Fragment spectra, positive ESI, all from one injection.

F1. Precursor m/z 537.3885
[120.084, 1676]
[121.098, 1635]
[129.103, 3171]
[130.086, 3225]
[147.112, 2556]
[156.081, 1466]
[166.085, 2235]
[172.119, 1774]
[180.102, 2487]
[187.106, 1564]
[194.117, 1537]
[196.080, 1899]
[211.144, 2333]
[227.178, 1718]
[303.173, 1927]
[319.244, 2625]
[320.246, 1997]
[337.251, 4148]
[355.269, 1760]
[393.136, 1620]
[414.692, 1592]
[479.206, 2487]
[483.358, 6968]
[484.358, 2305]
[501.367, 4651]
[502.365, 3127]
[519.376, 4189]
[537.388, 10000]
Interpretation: Composition C30H53N2O6+; not identified further. Estimated probability 1.00. Retention time: 5.7 min.
Annotated peaks: 130.086 C6H12NO2+ | 147.112 C6H15N2O2+ | 156.081 C11H10N+ | 166.085 C9H12NO2+ | 180.102 C10H14NO2+ | 194.117 C11H16NO2+ | 196.080 C6H14NO6+ | 211.144 C11H19N2O2+ | 227.178 C17H23+ | 320.246 C19H32N2O2+• | 483.358 C30H47N2O3+ (3 H2O lost) | 501.367 C30H49N2O4+ (2 H2O lost) | 519.376 C30H51N2O5+ (H2O lost) | 537.388 precursor
Candidates for C30H52N2O6 [M+H]+, with the chance of each: Lys-CA, CC(CCC(=O)NC(CCCCN)C(=O)O)C1CCC2C3C(O)CC4CC(O)CCC4(C)C3CC(O)C12C (15%) | CC(CCC(=O)C(N)(CCCCN)C(=O)O)C1CCC2C3C(O)CC4CC(O)CCC4(C)C3CC(O)C12C (4%) | other (81%)

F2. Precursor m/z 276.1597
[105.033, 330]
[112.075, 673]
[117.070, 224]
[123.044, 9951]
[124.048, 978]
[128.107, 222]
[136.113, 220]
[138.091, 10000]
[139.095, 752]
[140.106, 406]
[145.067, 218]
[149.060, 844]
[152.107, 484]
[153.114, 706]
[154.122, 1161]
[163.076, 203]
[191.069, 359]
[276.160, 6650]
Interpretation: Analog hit: Piperanine | O=C(C=CCCc1ccc2c(c1)OCO2)N1CCCCC1 | [M+H]+ | delta -12.0000 | -C. 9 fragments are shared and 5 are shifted. Likely C16H21NO3, observed as [M+H]+. Treat the relationship as a lead only. Retention time: 5.4 min.
Annotated peaks: 112.075 C6H10NO+ | 117.070 C9H9+ | 123.044 C7H7O2+ | 128.107 C7H14NO+ | 138.091 C8H12NO+ | 140.106 C8H14NO+ | 149.060 C9H9O2+ | 152.107 C9H14NO+ | 154.122 C9H16NO+ | 163.076 C10H11O2+ | 191.069 C11H11O3+ (C5H11N lost) | 276.160 precursor

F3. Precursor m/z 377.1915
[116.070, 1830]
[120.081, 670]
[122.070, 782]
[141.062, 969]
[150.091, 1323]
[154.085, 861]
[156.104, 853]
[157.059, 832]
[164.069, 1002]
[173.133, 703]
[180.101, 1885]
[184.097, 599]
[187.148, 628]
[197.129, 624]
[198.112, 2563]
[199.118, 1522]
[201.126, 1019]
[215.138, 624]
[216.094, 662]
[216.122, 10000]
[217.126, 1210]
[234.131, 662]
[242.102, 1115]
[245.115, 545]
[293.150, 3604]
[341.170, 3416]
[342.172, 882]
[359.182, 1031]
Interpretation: Likely formula C16H28N2O8 ([M+H]+, ion C16H29N2O8+). Likely class: Carboxylic acids and derivatives. Estimated probability 0.95. Retention time: 0.7 min.
Annotated peaks: 116.070 C5H10NO2+ | 120.081 C8H10N+ | 150.091 C9H12NO+ | 154.085 C8H12NO2+ | 180.101 C10H14NO2+ | 184.097 C9H14NO3+ | 187.148 C14H19+ | 198.112 C10H16NO3+ | 201.126 C14H17O+ | 215.138 C10H19N2O3+ | 216.122 C10H18NO4+ | 242.102 C11H16NO5+ | 245.115 C15H17O3+ | 293.150 C15H21N2O4+ (CH8O4 lost) | 341.170 C16H25N2O6+ (2 H2O lost) | 359.182 C16H27N2O7+ (H2O lost)
Candidates for C16H28N2O8 [M+H]+, with the chance of each: CC(C)C(NCC(=O)C(O)C(O)C(O)CO)C(=O)N1CCCC1C(=O)O (in silico) (14%) | other (86%)

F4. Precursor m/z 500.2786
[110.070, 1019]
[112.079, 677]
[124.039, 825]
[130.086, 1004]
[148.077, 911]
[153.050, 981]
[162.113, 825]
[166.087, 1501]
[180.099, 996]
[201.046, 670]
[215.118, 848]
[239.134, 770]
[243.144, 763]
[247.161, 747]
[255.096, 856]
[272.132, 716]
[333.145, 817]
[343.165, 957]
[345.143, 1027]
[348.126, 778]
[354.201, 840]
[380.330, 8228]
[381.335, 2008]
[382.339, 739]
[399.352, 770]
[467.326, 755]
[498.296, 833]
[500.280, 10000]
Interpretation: No annotation. Retention time: 5.9 min.

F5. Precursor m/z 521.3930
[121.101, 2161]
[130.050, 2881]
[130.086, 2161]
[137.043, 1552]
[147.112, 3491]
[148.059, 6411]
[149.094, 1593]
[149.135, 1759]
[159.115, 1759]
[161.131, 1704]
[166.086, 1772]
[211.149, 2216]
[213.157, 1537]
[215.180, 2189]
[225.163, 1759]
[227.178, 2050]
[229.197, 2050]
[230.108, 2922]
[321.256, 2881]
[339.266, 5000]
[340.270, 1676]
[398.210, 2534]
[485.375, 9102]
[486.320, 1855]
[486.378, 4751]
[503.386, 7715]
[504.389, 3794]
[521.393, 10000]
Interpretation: Composition C30H53N2O5+; not identified further. Likely class: Steroids and steroid derivatives. Estimated probability 0.99. Retention time: 6.4 min.
Annotated peaks: 121.101 C9H13+ | 130.050 C5H8NO3+ | 130.086 C6H12NO2+ | 147.112 C6H15N2O2+ | 148.059 C5H10NO4+ | 161.131 C12H17+ | 166.086 C9H12NO2+ | 225.163 C17H21+ | 227.178 C17H23+ | 230.108 C18H14+• | 485.375 C30H49N2O3+ (2 H2O lost) | 486.378 C30H50N2O3+• | 521.393 precursor
Candidates for C30H52N2O5 [M+H]+, with the chance of each: Lys-CDCA, CC(CCC(=O)NC(CCCCN)C(=O)O)C1CCC2C3C(O)CC4CC(O)CCC4(C)C3CCC12C (7%) | CC(CCC(=O)NCCCCC(N)C(=O)O)C1CCC2C3CCC4CC(O)CCC4(C)C3CC(O)C12C (6%) | CC(CCC(=O)NCCCCC(N)C(=O)O)C1CCC2C3C(O)CC4CC(O)CCC4(C)C3CCC12C (in silico) (5%) | CC(CCC(=O)NCCCCC(N)C(=O)O)C1CCC2C3CC(O)C4CC(O)CCC4(C)C3CCC12C (in silico) (3%) | other (79%)

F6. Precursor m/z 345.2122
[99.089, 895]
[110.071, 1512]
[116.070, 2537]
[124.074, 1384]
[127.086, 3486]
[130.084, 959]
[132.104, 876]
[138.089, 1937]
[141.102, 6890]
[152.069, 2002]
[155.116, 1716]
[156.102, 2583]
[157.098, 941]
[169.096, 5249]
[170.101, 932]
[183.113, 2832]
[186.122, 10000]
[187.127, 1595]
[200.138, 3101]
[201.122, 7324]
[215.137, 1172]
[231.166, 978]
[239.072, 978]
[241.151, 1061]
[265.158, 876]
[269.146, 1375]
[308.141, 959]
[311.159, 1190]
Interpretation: Likely formula C15H28N4O5 ([M+H]+, ion C15H29N4O5+). Estimated probability 0.94. Retention time: 2.3 min.
Annotated peaks: 110.071 C5H8N3+ | 116.070 C5H10NO2+ | 124.074 C7H10NO+ | 127.086 C6H11N2O+ | 138.089 C6H10N4+• | 141.102 C7H13N2O+ | 152.069 C6H8N4O+• | 156.102 C8H14NO2+ | 169.096 C8H13N2O2+ | 183.113 C9H15N2O2+ | 186.122 C8H16N3O2+ | 200.138 C9H18N3O2+ | 201.122 C9H17N2O3+ | 215.137 C10H19N2O3+ | 241.151 C7H21N4O5+

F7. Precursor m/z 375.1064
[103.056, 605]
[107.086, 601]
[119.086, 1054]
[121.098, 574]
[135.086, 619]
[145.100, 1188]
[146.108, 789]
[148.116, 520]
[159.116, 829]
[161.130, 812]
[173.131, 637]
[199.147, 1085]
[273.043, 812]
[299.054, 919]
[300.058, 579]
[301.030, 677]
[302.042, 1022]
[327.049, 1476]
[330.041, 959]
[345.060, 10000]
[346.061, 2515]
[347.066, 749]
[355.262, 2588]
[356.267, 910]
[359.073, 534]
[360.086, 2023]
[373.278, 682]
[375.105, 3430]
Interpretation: Likely formula C19H18O8 ([M+H]+, ion C19H19O8+). Estimated probability 0.95. Retention time: 5.7 min.
Annotated peaks: 107.086 C8H11+ | 119.086 C9H11+ | 145.100 C11H13+ | 159.116 C12H15+ | 299.054 C16H11O6+ (C3H8O2 lost) | 302.042 C15H10O7+• | 327.049 C17H11O7+ (C2H8O lost) | 345.060 C17H13O8+ (C2H6 lost) | 375.105 precursor

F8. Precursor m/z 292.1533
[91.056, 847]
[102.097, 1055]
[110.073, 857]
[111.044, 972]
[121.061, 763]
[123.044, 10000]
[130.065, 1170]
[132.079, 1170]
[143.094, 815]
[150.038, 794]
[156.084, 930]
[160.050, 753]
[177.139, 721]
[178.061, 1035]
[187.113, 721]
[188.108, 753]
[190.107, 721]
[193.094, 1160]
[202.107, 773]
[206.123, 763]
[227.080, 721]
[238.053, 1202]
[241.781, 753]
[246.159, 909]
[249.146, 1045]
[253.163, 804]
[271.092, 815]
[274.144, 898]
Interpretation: Composition C16H22NO4+; not identified further. Estimated probability 0.94. Retention time: 3.8 min.
Annotated peaks: 111.044 C6H7O2+ | 123.044 C7H7O2+ | 130.065 C9H8N+ | 190.107 C8H16NO4+ | 202.107 C9H16NO4+ (C7H6 lost) | 249.146 C15H21O3+ (HNCO lost) | 274.144 C16H20NO3+ (H2O lost)

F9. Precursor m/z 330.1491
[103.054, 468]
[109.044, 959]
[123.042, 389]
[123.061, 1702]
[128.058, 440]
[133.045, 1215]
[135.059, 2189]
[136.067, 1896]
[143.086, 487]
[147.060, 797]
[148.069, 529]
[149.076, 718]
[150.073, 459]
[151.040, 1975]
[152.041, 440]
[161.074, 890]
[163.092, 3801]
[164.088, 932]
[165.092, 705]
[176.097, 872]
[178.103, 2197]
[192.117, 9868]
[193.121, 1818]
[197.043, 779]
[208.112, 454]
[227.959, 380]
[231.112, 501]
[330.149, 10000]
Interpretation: C19H20FNO3, seen as [M+H]+; assigned to Paroxetine, Fc1ccc(C2CCNCC2COc2ccc3c(c2)OCO3)cc1. Estimated probability 0.97. Retention time: 5.8 min.
Annotated peaks: 109.044 C7H6F+ fluorobenzyl | 133.045 C9H6F+ | 135.059 C9H8F+ | 143.086 C8H12FO+ | 147.060 C10H8F+ | 149.076 C10H10F+ | 163.092 C11H12F+ | 165.092 C7H14FO3+ | 178.103 C11H13FN+ (piece *C1CNCCC1c1ccc(F)cc1) | 192.117 C12H15FN+ (piece *CC1CNCCC1c1ccc(F)cc1) | 330.149 precursor
Candidates for C19H20FNO3 [M+H]+, with the chance of each: Paroxetine, Fc1ccc(C2CCNCC2COc2ccc3c(c2)OCO3)cc1 (97%) | other (3%)

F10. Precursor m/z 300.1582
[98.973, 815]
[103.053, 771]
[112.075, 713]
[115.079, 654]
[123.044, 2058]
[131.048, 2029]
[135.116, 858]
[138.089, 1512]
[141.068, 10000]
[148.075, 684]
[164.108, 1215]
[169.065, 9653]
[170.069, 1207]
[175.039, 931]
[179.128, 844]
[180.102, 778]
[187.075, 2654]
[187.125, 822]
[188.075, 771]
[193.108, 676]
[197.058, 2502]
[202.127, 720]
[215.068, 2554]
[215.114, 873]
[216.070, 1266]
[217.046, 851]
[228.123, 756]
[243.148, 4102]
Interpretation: Composition C18H22NO3+; not identified further. Estimated probability 1.00. Retention time: 6.5 min.
Annotated peaks: 103.053 C8H7+ | 112.075 C6H10NO+ | 123.044 C7H7O2+ | 131.048 C9H7O+ | 135.116 C10H15+ | 141.068 C11H9+ | 148.075 C9H10NO+ | 169.065 C12H9O+ | 175.039 C10H7O3+ | 180.102 C10H14NO2+ | 187.075 C12H11O2+ | 197.058 C13H9O2+

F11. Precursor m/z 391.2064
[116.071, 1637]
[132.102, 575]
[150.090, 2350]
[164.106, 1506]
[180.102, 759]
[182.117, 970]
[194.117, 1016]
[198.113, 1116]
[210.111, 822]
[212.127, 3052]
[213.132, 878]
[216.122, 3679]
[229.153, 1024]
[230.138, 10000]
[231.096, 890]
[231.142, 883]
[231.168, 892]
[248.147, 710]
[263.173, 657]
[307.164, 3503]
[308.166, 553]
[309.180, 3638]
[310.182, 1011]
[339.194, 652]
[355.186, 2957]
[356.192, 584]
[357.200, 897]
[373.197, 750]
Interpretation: Likely formula C17H30N2O8 ([M+H]+, ion C17H31N2O8+). Estimated probability 0.95. Retention time: 1.3 min.
Annotated peaks: 116.071 C5H10NO2+ | 132.102 C6H14NO2+ | 150.090 C9H12NO+ | 164.106 C10H14NO+ | 180.102 C10H14NO2+ | 182.117 C10H16NO2+ | 194.117 C11H16NO2+ | 210.111 C11H16NO3+ | 212.127 C11H18NO3+ | 216.122 C10H18NO4+ | 229.153 C11H21N2O3+ | 230.138 C11H20NO4+ | 231.096 C9H15N2O5+ | 248.147 C11H22NO5+ | 263.173 C15H23N2O2+ | 307.164 C16H23N2O4+ (CH8O4 lost) | 309.180 C16H25N2O4+ (CH6O4 lost) | 355.186 C17H27N2O6+ (2 H2O lost) | 373.197 C17H29N2O7+ (H2O lost)
Candidates for C17H30N2O8 [M+H]+, with the chance of each: CC(C)CC(NCC(=O)C(O)C(O)C(O)CO)C(=O)N1CCCC1C(=O)O (in silico) (12%) | CCC(C)C(NCC(=O)C(O)C(O)C(O)CO)C(=O)N1CCCC1C(=O)O (in silico) (4%) | other (84%)

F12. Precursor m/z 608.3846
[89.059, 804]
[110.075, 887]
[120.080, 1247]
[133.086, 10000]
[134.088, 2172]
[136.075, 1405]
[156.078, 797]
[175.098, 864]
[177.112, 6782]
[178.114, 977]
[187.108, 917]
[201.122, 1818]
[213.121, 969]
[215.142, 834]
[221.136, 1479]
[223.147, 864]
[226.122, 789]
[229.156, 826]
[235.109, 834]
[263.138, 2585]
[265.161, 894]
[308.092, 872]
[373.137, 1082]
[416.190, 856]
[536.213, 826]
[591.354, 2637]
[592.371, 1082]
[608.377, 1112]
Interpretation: C26H54O14, seen as [M+NH4]+; assigned to HO-PEG13-OH, OCCOCCOCCOCCOCCOCCOCCOCCOCCOCCOCCOCCOCCO. Estimated probability 1.00. Retention time: 4.1 min.
Annotated peaks: 89.059 C4H9O2+ (piece *CCOCCO) | 133.086 C6H13O3+ (piece *CCOCCOCCO) | 177.112 C8H17O4+ (piece *CCOCCOCCOCCO) | 215.142 C15H19O+ | 223.147 C17H19+ | 226.122 C15H16NO+ | 591.354 C26H55O14+ (NH3 lost) | 608.377 precursor
Candidates for C26H54O14 [M+NH4]+, with the chance of each: HO-PEG13-OH, OCCOCCOCCOCCOCCOCCOCCOCCOCCOCCOCCOCCOCCO (100%) | other (0%)

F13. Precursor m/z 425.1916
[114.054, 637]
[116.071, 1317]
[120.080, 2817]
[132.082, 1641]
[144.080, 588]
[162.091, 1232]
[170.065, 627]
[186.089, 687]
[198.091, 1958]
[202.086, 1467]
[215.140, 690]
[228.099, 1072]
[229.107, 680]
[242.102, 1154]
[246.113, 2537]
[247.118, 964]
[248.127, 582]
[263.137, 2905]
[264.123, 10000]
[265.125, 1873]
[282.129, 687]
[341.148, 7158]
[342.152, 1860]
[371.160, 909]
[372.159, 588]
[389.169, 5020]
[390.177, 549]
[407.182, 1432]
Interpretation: Likely formula C20H28N2O8 ([M+H]+, ion C20H29N2O8+). Estimated probability 0.98. Retention time: 2.9 min.
Annotated peaks: 114.054 C5H8NO2+ | 116.071 C5H10NO2+ | 120.080 C8H10N+ | 144.080 C10H10N+ | 162.091 C10H12NO+ | 170.065 C4H12NO6+ | 198.091 C13H12NO+ | 202.086 C12H12NO2+ | 228.099 C11H16O5+• | 229.107 C11H17O5+ | 242.102 C11H16NO5+ | 246.113 C17H14N2+• | 248.127 C14H18NO3+ | 263.137 C14H19N2O3+ | 264.123 C14H18NO4+ | 341.148 C19H21N2O4+ (CH8O4 lost) | 371.160 C20H23N2O5+ (3 H2O lost) | 389.169 C20H25N2O6+ (2 H2O lost) | 407.182 C20H27N2O7+ (H2O lost)
Candidates for C20H28N2O8 [M+H]+, with the chance of each: O=C(CNC(Cc1ccccc1)C(=O)N1CCCC1C(=O)O)C(O)C(O)C(O)CO (in silico) (19%) | O=C(O)C1CCCN1C(=O)C(Cc1ccccc1)NCC1(O)OC(CO)C(O)C1O (in silico) (4%) | other (77%)

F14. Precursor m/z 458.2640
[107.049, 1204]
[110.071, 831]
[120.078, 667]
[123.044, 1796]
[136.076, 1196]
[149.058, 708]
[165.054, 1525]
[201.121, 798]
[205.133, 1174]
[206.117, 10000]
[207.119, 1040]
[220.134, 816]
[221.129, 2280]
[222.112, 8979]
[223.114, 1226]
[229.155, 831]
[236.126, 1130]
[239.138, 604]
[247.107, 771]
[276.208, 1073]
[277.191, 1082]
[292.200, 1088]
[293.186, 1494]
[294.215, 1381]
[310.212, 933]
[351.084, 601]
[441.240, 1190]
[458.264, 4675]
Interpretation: Likely formula C25H35N3O5 ([M+H]+, ion C25H36N3O5+). Likely class: Phenols. Estimated probability 0.94. Retention time: 3.4 min.
Annotated peaks: 107.049 C7H7O+ | 110.071 C5H8N3+ | 123.044 C7H7O2+ | 136.076 C8H10NO+ | 165.054 C9H9O3+ | 205.133 C12H17N2O+ | 206.117 C12H16NO2+ | 221.129 C12H17N2O2+ | 222.112 C12H16NO3+ | 229.155 C11H21N2O3+ | 239.138 C12H19N2O3+ | 247.107 C13H15N2O3+ | 276.208 C18H28O2+• | 277.191 C16H25N2O2+ | 292.200 C16H26N3O2+ | 293.186 C16H25N2O3+ | 294.215 C16H28N3O2+ | 310.212 C16H28N3O3+ | 458.264 precursor

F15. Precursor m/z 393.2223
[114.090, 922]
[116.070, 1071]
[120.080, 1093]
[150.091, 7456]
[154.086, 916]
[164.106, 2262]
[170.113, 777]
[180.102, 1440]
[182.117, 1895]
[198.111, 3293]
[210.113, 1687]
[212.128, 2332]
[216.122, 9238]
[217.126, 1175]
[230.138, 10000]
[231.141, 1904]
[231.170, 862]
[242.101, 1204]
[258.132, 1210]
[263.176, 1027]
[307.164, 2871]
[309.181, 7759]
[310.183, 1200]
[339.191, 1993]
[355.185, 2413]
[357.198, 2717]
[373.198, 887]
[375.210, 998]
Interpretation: Likely formula C17H32N2O8 ([M+H]+, ion C17H33N2O8+). Estimated probability 0.95. Retention time: 1.3 min.
Annotated peaks: 116.070 C5H10NO2+ | 120.080 C8H10N+ | 150.091 C9H12NO+ | 154.086 C8H12NO2+ | 164.106 C10H14NO+ | 180.102 C10H14NO2+ | 182.117 C10H16NO2+ | 198.111 C10H16NO3+ | 210.113 C11H16NO3+ | 212.128 C11H18NO3+ | 216.122 C10H18NO4+ | 230.138 C11H20NO4+ | 231.170 C11H23N2O3+ | 258.132 C12H20NO5+ | 263.176 C15H23N2O2+ | 307.164 C16H23N2O4+ (CH10O4 lost) | 309.181 C16H25N2O4+ (CH8O4 lost) | 339.191 C17H27N2O5+ (3 H2O lost) | 375.210 C17H31N2O7+ (H2O lost)

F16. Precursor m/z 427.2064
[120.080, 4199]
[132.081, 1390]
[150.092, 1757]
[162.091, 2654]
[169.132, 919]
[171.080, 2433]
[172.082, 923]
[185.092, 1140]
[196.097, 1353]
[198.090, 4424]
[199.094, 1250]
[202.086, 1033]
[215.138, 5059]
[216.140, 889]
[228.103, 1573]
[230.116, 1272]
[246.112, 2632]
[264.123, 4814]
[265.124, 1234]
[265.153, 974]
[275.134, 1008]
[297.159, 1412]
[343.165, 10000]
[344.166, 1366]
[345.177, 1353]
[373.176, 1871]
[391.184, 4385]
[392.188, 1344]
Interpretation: Likely formula C20H30N2O8 ([M+H]+, ion C20H31N2O8+). Estimated probability 0.91. Retention time: 1.5 min.
Annotated peaks: 120.080 C8H10N+ | 132.081 C9H10N+ | 162.091 C10H12NO+ | 171.080 C12H11O+ | 185.092 C8H13N2O3+ | 196.097 C10H14NO3+ | 198.090 C13H12NO+ | 202.086 C12H12NO2+ | 215.138 C10H19N2O3+ | 230.116 C14H16NO2+ | 246.112 C14H16NO3+ | 264.123 C14H18NO4+ | 265.153 C14H21N2O3+ | 297.159 C18H21N2O2+ | 343.165 C19H23N2O4+ (CH8O4 lost) | 345.177 C16H27NO7+• | 373.176 C20H25N2O5+ (3 H2O lost) | 391.184 C20H27N2O6+ (2 H2O lost)
Candidates for C20H30N2O8 [M+H]+, with the chance of each: CC(C)C(NC(=O)C(Cc1ccccc1)NCC(=O)C(O)C(O)C(O)CO)C(=O)O (in silico) (13%) | other (87%)

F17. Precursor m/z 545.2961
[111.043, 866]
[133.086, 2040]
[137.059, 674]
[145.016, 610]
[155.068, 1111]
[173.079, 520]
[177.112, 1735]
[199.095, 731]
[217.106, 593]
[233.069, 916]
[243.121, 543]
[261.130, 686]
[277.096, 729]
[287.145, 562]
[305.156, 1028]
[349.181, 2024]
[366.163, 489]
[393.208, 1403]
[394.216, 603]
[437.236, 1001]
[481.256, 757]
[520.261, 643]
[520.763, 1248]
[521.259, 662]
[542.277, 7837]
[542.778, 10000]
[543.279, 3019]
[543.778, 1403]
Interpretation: Unknown. Retention time: 4.6 min.

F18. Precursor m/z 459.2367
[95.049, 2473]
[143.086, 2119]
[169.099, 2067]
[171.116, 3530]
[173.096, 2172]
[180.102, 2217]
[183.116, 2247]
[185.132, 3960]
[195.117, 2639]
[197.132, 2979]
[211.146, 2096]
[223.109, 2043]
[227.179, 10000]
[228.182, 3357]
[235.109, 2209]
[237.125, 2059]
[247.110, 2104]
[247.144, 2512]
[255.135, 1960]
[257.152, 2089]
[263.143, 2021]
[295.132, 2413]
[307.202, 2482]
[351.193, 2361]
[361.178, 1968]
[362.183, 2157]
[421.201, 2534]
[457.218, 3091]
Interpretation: Composition C26H35O7+; not identified further. Estimated probability 0.96. Retention time: 5.6 min.
Annotated peaks: 95.049 C6H7O+ | 171.116 C13H15+ | 173.096 C12H13O+ | 183.116 C14H15+ | 185.132 C14H17+ | 195.117 C15H15+ | 197.132 C15H17+ | 227.179 C17H23+ | 247.110 C18H15O+ | 257.152 C17H21O2+ | 263.143 C19H19O+ | 295.132 C19H19O3+ | 351.193 C23H27O3+ | 361.178 C24H25O3+ (C2H10O4 lost)

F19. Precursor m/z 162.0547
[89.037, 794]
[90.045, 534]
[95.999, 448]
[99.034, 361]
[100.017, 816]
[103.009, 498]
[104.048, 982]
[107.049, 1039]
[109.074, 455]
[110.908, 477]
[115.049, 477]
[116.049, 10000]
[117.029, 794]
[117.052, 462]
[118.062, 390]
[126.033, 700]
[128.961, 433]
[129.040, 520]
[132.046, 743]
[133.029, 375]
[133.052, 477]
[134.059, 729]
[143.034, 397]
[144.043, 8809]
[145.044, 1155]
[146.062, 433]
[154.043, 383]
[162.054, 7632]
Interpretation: Likely formula C9H7NO2 ([M+H]+, ion C9H8NO2+). Estimated probability 0.92. Retention time: 2.9 min.
Annotated peaks: 107.049 C7H7O+ (C2HNO lost) | 116.049 C8H6N+ (CH2O2 lost) | 134.059 C8H8NO+ (CO lost) | 144.043 C9H6NO+ (H2O lost) | 162.054 precursor
Candidates for C9H7NO2 [M+H]+, with the chance of each: 2,4-Quinolinediol, Oc1cc(O)c2ccccc2n1 (20%) | 2,8-Quinolinediol, O=c1ccc2cccc(O)c2[nH]1 (6%) | quinoline-2,6-diol, Oc1ccc2nc(O)ccc2c1 (4%) | 7-hydroxy-1H-quinolin-2-one, O=c1ccc2ccc(O)cc2[nH]1 (4%) | other (66%)

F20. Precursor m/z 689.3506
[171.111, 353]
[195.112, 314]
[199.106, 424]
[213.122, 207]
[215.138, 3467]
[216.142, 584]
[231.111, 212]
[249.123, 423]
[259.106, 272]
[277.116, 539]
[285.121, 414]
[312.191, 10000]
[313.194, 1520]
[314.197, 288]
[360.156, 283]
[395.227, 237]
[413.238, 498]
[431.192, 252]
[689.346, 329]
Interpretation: Likely formula C33H48N6O10 ([M+H]+, ion C33H49N6O10+). Likely class: Polypeptides. Estimated probability 0.96. Retention time: 4.0 min.
Annotated peaks: 199.106 C9H15N2O3+ | 215.138 C10H19N2O3+ | 249.123 C13H17N2O3+ | 312.191 C15H26N3O4+ | 689.346 precursor
Candidates for C33H48N6O10 [M+H]+, with the chance of each: CC(C)C(NC(=O)C1CCCN1C(=O)C1CCCN1C(=O)C(NC(=O)C(Cc1ccccc1)NC(=O)C(N)CCC(=O)O)C(C)O)C(=O)O (in silico) (21%) | other (79%)

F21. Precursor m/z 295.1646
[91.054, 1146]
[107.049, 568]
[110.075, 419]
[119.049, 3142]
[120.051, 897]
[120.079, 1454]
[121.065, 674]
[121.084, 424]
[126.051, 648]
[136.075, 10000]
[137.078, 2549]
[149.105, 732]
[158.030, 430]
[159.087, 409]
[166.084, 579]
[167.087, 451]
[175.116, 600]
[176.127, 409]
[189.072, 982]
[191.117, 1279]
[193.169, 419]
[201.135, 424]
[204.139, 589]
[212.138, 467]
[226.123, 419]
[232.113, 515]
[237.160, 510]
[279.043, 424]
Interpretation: Likely formula C15H22N2O4 ([M+H]+, ion C15H23N2O4+). Estimated probability 0.96. Retention time: 1.6 min.
Annotated peaks: 91.054 C7H7+ | 107.049 C7H7O+ | 119.049 C8H7O+ | 136.075 C8H10NO+ | 176.127 C8H18NO3+ | 191.117 C11H15N2O+ | 193.169 C12H21N2+ | 204.139 C13H18NO+ (C2H5NO3 lost) | 237.160 C13H21N2O2+ (C2H2O2 lost)

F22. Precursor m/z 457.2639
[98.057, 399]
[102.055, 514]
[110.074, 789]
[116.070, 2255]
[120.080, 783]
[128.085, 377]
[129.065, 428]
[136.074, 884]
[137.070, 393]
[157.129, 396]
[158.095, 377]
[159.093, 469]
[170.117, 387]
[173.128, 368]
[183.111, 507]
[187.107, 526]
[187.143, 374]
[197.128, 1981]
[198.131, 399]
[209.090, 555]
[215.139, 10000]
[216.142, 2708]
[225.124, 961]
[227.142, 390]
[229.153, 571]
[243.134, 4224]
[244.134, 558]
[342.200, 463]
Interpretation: Likely formula C21H36N4O7 ([M+H]+, ion C21H37N4O7+). Likely class: Carboxylic acids and derivatives. Estimated probability 0.95. Retention time: 3.2 min.
Annotated peaks: 102.055 C4H8NO2+ | 116.070 C5H10NO2+ | 120.080 C8H10N+ | 129.065 C5H9N2O2+ | 136.074 C8H10NO+ | 187.107 C8H15N2O3+ | 197.128 C10H17N2O2+ | 209.090 C10H13N2O3+ | 215.139 C10H19N2O3+ | 229.153 C11H21N2O3+ | 243.134 C11H19N2O4+ | 342.200 C16H28N3O5+

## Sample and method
The study covers: Homo sapiens, Rattus norvegicus
Mass spectrometer: maXis
Preparation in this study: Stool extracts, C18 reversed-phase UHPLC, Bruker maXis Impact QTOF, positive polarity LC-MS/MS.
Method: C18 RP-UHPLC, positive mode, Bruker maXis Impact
Material: stool
Title: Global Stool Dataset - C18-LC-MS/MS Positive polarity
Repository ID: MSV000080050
